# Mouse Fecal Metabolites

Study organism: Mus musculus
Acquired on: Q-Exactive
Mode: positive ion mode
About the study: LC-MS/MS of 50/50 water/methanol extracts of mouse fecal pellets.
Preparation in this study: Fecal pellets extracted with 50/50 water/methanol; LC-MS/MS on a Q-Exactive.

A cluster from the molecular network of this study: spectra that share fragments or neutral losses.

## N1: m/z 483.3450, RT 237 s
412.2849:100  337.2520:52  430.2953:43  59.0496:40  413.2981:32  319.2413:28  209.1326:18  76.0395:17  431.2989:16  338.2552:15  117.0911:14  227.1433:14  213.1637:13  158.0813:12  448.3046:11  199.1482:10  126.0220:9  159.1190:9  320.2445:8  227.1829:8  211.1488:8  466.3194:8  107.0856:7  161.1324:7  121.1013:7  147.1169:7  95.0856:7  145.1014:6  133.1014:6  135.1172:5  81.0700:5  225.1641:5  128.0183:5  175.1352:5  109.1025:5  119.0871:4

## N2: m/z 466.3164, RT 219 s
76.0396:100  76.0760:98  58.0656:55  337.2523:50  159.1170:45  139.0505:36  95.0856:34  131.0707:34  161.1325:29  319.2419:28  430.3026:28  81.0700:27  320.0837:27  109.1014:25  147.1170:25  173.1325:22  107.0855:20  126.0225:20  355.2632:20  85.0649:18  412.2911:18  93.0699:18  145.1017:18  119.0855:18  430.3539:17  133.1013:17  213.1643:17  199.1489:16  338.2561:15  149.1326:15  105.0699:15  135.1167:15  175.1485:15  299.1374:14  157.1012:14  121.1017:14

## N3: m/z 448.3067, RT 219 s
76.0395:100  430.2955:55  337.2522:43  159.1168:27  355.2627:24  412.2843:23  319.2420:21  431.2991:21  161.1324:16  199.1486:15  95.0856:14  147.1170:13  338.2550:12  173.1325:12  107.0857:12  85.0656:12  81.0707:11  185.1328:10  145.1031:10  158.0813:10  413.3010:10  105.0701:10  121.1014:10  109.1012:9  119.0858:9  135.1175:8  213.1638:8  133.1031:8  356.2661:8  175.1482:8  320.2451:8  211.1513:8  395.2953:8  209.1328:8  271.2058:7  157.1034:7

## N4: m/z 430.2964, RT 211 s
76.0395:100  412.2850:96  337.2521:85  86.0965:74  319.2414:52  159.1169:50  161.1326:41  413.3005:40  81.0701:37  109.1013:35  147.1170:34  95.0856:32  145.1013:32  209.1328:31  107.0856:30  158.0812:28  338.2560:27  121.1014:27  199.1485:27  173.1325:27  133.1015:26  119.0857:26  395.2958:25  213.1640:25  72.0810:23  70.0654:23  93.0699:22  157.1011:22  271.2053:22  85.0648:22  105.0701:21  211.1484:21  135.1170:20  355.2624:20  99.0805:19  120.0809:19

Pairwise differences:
N1 - N3: 35.0383 (+H5NO)
N3 - N4: 18.0103 (+H2O)
N2 - N3: 18.0097 (+H2O)

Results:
N1: Level 3: C26H43NO6 | [M+NH4]+ | glycocholic acid or isomer | CC(CCC(=O)NCC(=O)O)C1CCC2C3C(O)CC4CC(O)CCC4(C)C3CC(O)C12C
N3: The ion is C26H42NO5+. This ion alone may not settle the call.
N4: Fragments: 412.2850 C26H38NO3+, 337.2521 C24H33O+, 86.0965 C5H12N+, 76.0395 C2H6NO2+. The ion is C26H40NO4+.
N2: [M+H]+ of C26H43NO6. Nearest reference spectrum glycohyocholic acid, CC(CCC(=O)NCC(=O)O)C1CCC2C3C(O)C(O)C4CC(O)CCC4(C)C3CCC12C; the fit is partial, so an isomer is as likely. Alternative with the same formula: glycocholic acid (CC(CCC(=O)NCC(=O)O)C1CCC2C3C(O)CC4CC(O)CCC4(C)C3CC(O)C12C).
